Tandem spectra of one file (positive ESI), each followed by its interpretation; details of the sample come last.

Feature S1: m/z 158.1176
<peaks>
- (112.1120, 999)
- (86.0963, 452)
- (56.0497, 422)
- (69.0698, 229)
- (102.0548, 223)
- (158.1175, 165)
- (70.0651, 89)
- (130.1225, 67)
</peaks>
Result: Ion C8H16NO2+, likely [M+H]+ of C8H15NO2; structure open. Likely class: Carboxylic acids and derivatives. Observed at 7.5 min.
Candidates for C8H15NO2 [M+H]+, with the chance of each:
  2-(ethenylamino)-4-methylpentanoic acid, C=CNC(CC(C)C)C(=O)O 0.13
  2-methyl-4-(2-methylpropyl)-1,3-oxazolidin-5-one, CC(C)CC1NC(C)OC1=O 0.04
  none of these 0.83

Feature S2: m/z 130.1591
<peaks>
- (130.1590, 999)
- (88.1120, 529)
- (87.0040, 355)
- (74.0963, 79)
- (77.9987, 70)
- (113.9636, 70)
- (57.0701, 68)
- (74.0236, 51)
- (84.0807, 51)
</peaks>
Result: The ion is C8H20N+. Likely class: Organonitrogen compounds. Observed at 7.5 min.

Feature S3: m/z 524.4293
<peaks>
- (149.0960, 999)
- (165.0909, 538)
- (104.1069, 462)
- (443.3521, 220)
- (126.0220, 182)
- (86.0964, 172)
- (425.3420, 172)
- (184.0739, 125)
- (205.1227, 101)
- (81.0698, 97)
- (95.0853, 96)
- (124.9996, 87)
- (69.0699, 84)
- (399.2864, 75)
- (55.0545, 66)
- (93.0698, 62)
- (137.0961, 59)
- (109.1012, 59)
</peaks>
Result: The ion is C31H58NO5+. Observed at 7.5 min.

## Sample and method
Source: Mus musculus
Acquired on: Q Exactive
Study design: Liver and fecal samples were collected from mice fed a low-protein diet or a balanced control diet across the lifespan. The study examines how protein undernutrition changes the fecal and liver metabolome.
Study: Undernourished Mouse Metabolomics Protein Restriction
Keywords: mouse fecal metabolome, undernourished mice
